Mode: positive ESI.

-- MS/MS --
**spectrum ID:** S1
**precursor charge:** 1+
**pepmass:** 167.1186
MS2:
83.061 (int. 9) "C4H7N2+ loss of C5H8O",
84.045 (int. 5) "C4H6NO+ loss of C5H9N",
84.961 (int. 38),
102.971 (int. 7),
110.097 (int. 10) "C7H12N+ loss of C2H3NO",
112.113 (int. 10) "C7H14N+ loss of C2HNO",
114.056 (int. 5),
125.072 (int. 17) "C6H9N2O+ loss of C3H6",
139.088 (int. 6) "C7H11N2O+ loss of C2H4",
139.124 (int. 100) "C8H15N2+ loss of CO",
149.108 (int. 17) "C9H13N2+ loss of H2O",
167.119 (int. 48) "C9H15N2O+ precursor"
Assignment: Composition C9H15N2O+; not identified further. May be an in-source fragment. Retention 128 s.

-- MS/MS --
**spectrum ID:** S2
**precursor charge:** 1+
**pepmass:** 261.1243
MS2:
98.061 (int. 5) "C5H8NO+ loss of C9H9NO2",
107.050 (int. 34) "C7H7O+ loss of C7H10N2O2",
113.072 (int. 4) "C5H9N2O+ loss of C9H8O2",
136.076 (int. 72) "C8H10NO+ loss of C6H7NO2",
147.045 (int. 7) "C9H7O2+ loss of C5H10N2O",
154.074 (int. 8) "C7H10N2O2+•",
155.082 (int. 19) "C7H11N2O2+ loss of C7H6O",
188.108 (int. 5) "C12H14NO+ loss of C2H3NO2",
233.129 (int. 15) "C13H17N2O2+ loss of CO",
261.124 (int. 100) "C14H17N2O3+ precursor"
Assignment: Level 3: C14H16N2O3 | [M+H]+ | cyclo(tyrosyl-prolyl) or isomer | O=C1C(Cc2ccc(O)cc2)N=C(O)C2CCCN12. Retention 128 s.

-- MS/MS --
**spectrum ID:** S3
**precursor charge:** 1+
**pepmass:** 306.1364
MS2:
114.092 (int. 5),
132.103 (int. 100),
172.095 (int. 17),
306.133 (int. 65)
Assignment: Not annotated. Retention 131 s.

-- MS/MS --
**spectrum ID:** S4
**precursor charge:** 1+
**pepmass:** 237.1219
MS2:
163.085 (int. 51) "C7H12N2NaO+ loss of C3H6O2",
164.069 (int. 7) "C7H11NNaO2+ loss of C3H7NO",
182.080 (int. 63) "C7H13NNaO3+ loss of C3H5N",
237.122 (int. 100) "C10H18N2NaO3+ precursor"
Assignment: C10H18N2NaO3+; most likely C10H18N2O3 as [M+Na]+. No structure assigned. Class: Carboxylic acids and derivatives. Retention 131 s.

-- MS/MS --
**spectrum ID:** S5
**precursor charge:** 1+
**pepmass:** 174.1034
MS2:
130.066 (int. 47) "C9H8N+ loss of CH4N2",
146.061 (int. 5),
157.077 (int. 21) "C10H9N2+ loss of NH3",
174.103 (int. 100) "C10H12N3+ precursor"
Assignment: C10H12N3+; most likely C10H11N3 as [M+H]+. No structure assigned. Retention 133 s.

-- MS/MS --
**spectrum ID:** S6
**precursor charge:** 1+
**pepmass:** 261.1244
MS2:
98.061 (int. 17) "C5H8NO+ loss of C9H9NO2",
107.050 (int. 27) "C7H7O+ hydroxybenzyl",
113.072 (int. 4) "C5H9N2O+ loss of C9H8O2",
136.076 (int. 100) "C8H10NO+ tyrosine immonium",
147.045 (int. 6) "C9H7O2+ loss of C5H10N2O",
154.074 (int. 7),
155.082 (int. 16) "C7H11N2O2+ (*C1N=C(O)C2CCCN2C1=O)",
233.129 (int. 10) "C13H17N2O2+ loss of CO",
261.124 (int. 94) "C14H17N2O3+ precursor"
Assignment: Level 2: cyclo(tyrosyl-prolyl) | C14H16N2O3 | [M+H]+ | O=C1C(Cc2ccc(O)cc2)N=C(O)C2CCCN12. Class: Carboxylic acids and derivatives. Retention 136 s.

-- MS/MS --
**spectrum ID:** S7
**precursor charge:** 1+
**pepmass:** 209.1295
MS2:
111.092 (int. 6) "C6H11N2+ loss of C5H6O2",
113.072 (int. 5) "C5H9N2O+ loss of C6H8O",
114.056 (int. 7) "C5H8NO2+ loss of C6H9N",
124.113 (int. 29) "C8H14N+ loss of C3H3NO2",
125.072 (int. 9) "C6H9N2O+ loss of C5H8O",
126.128 (int. 6) "C8H16N+ loss of C3HNO2",
152.059 (int. 5),
153.139 (int. 100) "C9H17N2+ loss of C2O2",
163.124 (int. 5) "C10H15N2+ loss of CH2O2",
181.134 (int. 53) "C10H17N2O+ loss of CO",
209.129 (int. 88) "C11H17N2O2+ precursor"
Assignment: Composition C11H17N2O2+; not identified further. Retention 136 s.

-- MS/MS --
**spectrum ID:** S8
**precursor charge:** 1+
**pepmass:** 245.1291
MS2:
120.081 (int. 6) "C8H10N+ loss of C6H7NO2",
125.072 (int. 7) "C6H9N2O+ loss of C8H8O",
158.084 (int. 10),
181.098 (int. 100) "C9H13N2O2+ loss of C5H4",
185.108 (int. 6) "C12H13N2+ loss of C2H4O2",
186.116 (int. 15) "C12H14N2+•",
199.124 (int. 7) "C13H15N2+ loss of CH2O2",
245.129 (int. 90) "C14H17N2O2+ precursor"
Assignment: Composition C14H17N2O2+; not identified further. Class: Carboxylic acids and derivatives. Retention 138 s.

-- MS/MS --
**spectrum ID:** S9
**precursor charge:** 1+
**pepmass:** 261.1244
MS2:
98.061 (int. 19) "C5H8NO+ loss of C9H9NO2",
107.050 (int. 26) "C7H7O+ hydroxybenzyl",
113.072 (int. 5) "C5H9N2O+ loss of C9H8O2",
136.076 (int. 100) "C8H10NO+ tyrosine immonium",
147.045 (int. 6) "C9H7O2+ loss of C5H10N2O",
154.074 (int. 6),
155.082 (int. 16) "C7H11N2O2+ (*C1N=C(O)C2CCCN2C1=O)",
233.129 (int. 10) "C13H17N2O2+ loss of CO",
261.124 (int. 97) "C14H17N2O3+ precursor"
Assignment: Level 2: cyclo(tyrosyl-prolyl) | C14H16N2O3 | [M+H]+ | O=C1C(Cc2ccc(O)cc2)N=C(O)C2CCCN12. Retention 143 s.

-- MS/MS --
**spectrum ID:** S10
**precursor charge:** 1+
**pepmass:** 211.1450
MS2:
82.066 (int. 3) "C5H8N+ loss of C6H11NO2",
85.041 (int. 6) "C3H5N2O+ loss of C8H14O",
86.097 (int. 23) "C5H12N+ loss of C6H7NO2",
98.061 (int. 7) "C5H8NO+ loss of C6H11NO",
99.093 (int. 12) "C5H11N2+ loss of C6H8O2",
100.077 (int. 3) "C5H10NO+ loss of C6H9NO",
113.035 (int. 5) "C4H5N2O2+ loss of C7H14",
121.065 (int. 3) "C8H9O+ loss of C3H10N2O",
127.087 (int. 52) "C6H11N2O+ loss of C5H8O",
138.128 (int. 4) "C9H16N+ loss of C2H3NO2",
141.103 (int. 3) "C7H13N2O+ loss of C4H6O",
151.087 (int. 3) "C8H11N2O+ loss of C3H8O",
155.082 (int. 11) "C7H11N2O2+ loss of C4H8",
155.155 (int. 2) "C9H19N2+ loss of C2O2",
168.050 (int. 3),
169.098 (int. 3) "C8H13N2O2+ loss of C3H6",
181.134 (int. 4) "C10H17N2O+ loss of CH2O",
183.150 (int. 11) "C10H19N2O+ loss of CO",
193.097 (int. 3),
211.145 (int. 100) "C11H19N2O2+ precursor"
Assignment: Composition C11H19N2O2+; not identified further. Class: Carboxylic acids and derivatives. Retention 144 s.

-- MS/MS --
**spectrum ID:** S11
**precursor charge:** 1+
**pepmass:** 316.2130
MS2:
81.071 (int. 6) "C6H9+",
84.082 (int. 4) "C5H10N+",
102.092 (int. 100) "C5H12NO+",
115.040 (int. 4) "C5H7O3+",
123.117 (int. 23) "C9H15+ loss of C7H15NO5",
316.213 (int. 47) "C16H30NO5+ precursor"
Assignment: C16H30NO5+; most likely C16H29NO5 as [M+H]+. No structure assigned. Class: Fatty Acyls. Retention 145 s.
Chance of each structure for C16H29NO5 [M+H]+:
  0.11 COC(=O)CCC(=O)OCCN1C(C)(C)CC(O)CC1(C)C
  0.03 CC1(C)CC(OC(=O)CCCC(=O)O)CC(C)(C)N1CCO (in silico)
  0.03 COC(=O)CCC(=O)OC1CC(C)(C)N(CCO)C(C)(C)C1 (in silico)
  0.83 other

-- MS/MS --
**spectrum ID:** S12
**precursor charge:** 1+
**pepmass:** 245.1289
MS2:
120.081 (int. 7) "C8H10N+ loss of C6H7NO2",
125.072 (int. 8) "C6H9N2O+ loss of C8H8O",
130.066 (int. 14) "C9H8N+ loss of C5H9NO2",
131.069 (int. 23),
181.098 (int. 100) "C9H13N2O2+ loss of C5H4",
199.124 (int. 8) "C13H15N2+ loss of CH2O2",
227.119 (int. 24) "C14H15N2O+ loss of H2O",
245.129 (int. 73) "C14H17N2O2+ precursor"
Assignment: Composition C14H17N2O2+; not identified further. Retention 147 s.

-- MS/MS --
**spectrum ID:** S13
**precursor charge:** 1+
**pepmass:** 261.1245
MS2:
98.061 (int. 19) "C5H8NO+ loss of C9H9NO2",
107.050 (int. 24) "C7H7O+ hydroxybenzyl",
113.072 (int. 4) "C5H9N2O+ loss of C9H8O2",
136.076 (int. 100) "C8H10NO+ tyrosine immonium",
147.045 (int. 6) "C9H7O2+ loss of C5H10N2O",
154.074 (int. 6),
155.082 (int. 16) "C7H11N2O2+ (*C1N=C(O)C2CCCN2C1=O)",
233.129 (int. 10) "C13H17N2O2+ loss of CO",
261.124 (int. 98) "C14H17N2O3+ precursor"
Assignment: cyclo(tyrosyl-prolyl), C14H16N2O3, [M+H]+, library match (level 2). SMILES C1CCC2C(O)=NC(Cc3ccc(O)cc3)C(=O)N12. Retention 151 s.

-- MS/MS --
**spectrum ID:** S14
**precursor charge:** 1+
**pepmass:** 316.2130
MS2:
81.071 (int. 6) "C6H9+",
84.082 (int. 5) "C5H10N+",
102.092 (int. 100) "C5H12NO+",
115.040 (int. 4) "C5H7O3+",
123.118 (int. 23) "C9H15+ loss of C7H15NO5",
316.213 (int. 50) "C16H30NO5+ precursor"
Assignment: C16H30NO5+; most likely C16H29NO5 as [M+H]+. No structure assigned. Class: Fatty Acyls. Retention 153 s.
Chance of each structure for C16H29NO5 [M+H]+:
  0.11 COC(=O)CCC(=O)OCCN1C(C)(C)CC(O)CC1(C)C
  0.03 CC1(C)CC(OC(=O)CCCC(=O)O)CC(C)(C)N1CCO (in silico)
  0.03 COC(=O)CCC(=O)OC1CC(C)(C)N(CCO)C(C)(C)C1 (in silico)
  0.83 other

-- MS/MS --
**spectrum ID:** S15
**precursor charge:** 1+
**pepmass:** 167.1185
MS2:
137.108 (int. 27) "C8H13N2+ loss of CH2O",
149.108 (int. 92) "C9H13N2+ loss of H2O",
167.119 (int. 100) "C9H15N2O+ precursor"
Assignment: Composition C9H15N2O+; not identified further. Retention 153 s.

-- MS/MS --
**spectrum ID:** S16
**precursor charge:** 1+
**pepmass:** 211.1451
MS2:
86.097 (int. 19) "C5H12N+ loss of C6H7NO2",
98.061 (int. 5) "C5H8NO+ loss of C6H11NO",
136.100 (int. 3),
137.108 (int. 19) "C8H13N2+ loss of C3H6O2",
163.087 (int. 4) "C9H11N2O+ loss of C2H8O",
169.077 (int. 4),
173.108 (int. 3),
175.124 (int. 23) "C11H15N2+ loss of 2 H2O",
183.150 (int. 7) "C10H19N2O+ loss of CO",
193.134 (int. 74) "C11H17N2O+ loss of H2O",
211.145 (int. 100) "C11H19N2O2+ precursor"
Assignment: C11H19N2O2+; most likely C11H18N2O2 as [M+H]+. No structure assigned. Retention 154 s.
Chance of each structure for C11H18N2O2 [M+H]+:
  0.16 Cyclo(proline-leucine), CC(C)CC1NC(=O)C2CCCN2C1=O
  0.84 other

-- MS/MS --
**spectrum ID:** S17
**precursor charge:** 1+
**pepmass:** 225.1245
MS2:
84.045 (int. 22) "C4H6NO+ loss of C7H11NO2",
84.082 (int. 46) "C5H10N+ loss of C6H7NO3",
86.061 (int. 58) "C4H8NO+ loss of C7H9NO2",
86.097 (int. 31) "C5H12N+ loss of C6H5NO3",
113.072 (int. 4) "C5H9N2O+ loss of C6H8O2",
114.056 (int. 3) "C5H8NO2+ loss of C6H9NO",
129.066 (int. 16) "C5H9N2O2+ loss of C6H8O",
141.066 (int. 4) "C6H9N2O2+ loss of C5H8O",
155.082 (int. 5) "C7H11N2O2+ loss of C4H6O",
163.074 (int. 13),
165.089 (int. 3),
169.134 (int. 3) "C9H17N2O+ loss of C2O2",
179.119 (int. 9) "C10H15N2O+ loss of CH2O2",
180.122 (int. 13),
183.077 (int. 4) "C8H11N2O3+ loss of C3H6",
193.098 (int. 6) "C10H13N2O2+ loss of CH4O",
193.134 (int. 9),
195.114 (int. 3) "C10H15N2O2+ loss of CH2O",
197.129 (int. 52) "C10H17N2O2+ loss of CO",
207.114 (int. 14) "C11H15N2O2+ loss of H2O",
207.150 (int. 3),
225.124 (int. 100) "C11H17N2O3+ precursor"
Assignment: Composition C11H17N2O3+; not identified further. Retention 155 s.

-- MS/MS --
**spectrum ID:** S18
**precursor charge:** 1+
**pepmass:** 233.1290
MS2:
81.034 (int. 70) "C5H5O+ loss of C8H12N2O",
82.066 (int. 5) "C5H8N+ loss of C8H9NO2",
99.093 (int. 20) "C5H11N2+ loss of C8H6O2",
120.082 (int. 16) "C8H10N+ loss of C5H7NO2",
131.050 (int. 4) "C9H7O+ loss of C4H10N2O",
137.072 (int. 6) "C7H9N2O+ loss of C6H8O",
173.108 (int. 6) "C11H13N2+ loss of C2H4O2",
181.098 (int. 3) "C9H13N2O2+ loss of C4H4",
183.101 (int. 7),
187.124 (int. 42) "C12H15N2+ loss of CH2O2",
191.111 (int. 3),
201.103 (int. 6) "C12H13N2O+ loss of CH4O",
215.119 (int. 85) "C13H15N2O+ loss of H2O",
216.104 (int. 4) "C13H14NO2+ loss of NH3",
233.129 (int. 100) "C13H17N2O2+ precursor"
Assignment: C13H17N2O2+; most likely C13H16N2O2 as [M+H]+. No structure assigned. Retention 156 s.

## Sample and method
Organisms in the study include: Epicoccum, Bacillus
Instrument: Q Exactive
Preparation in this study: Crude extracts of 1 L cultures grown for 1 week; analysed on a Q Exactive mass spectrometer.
Run details: material: crude extract of culture; time: 1 week
Title: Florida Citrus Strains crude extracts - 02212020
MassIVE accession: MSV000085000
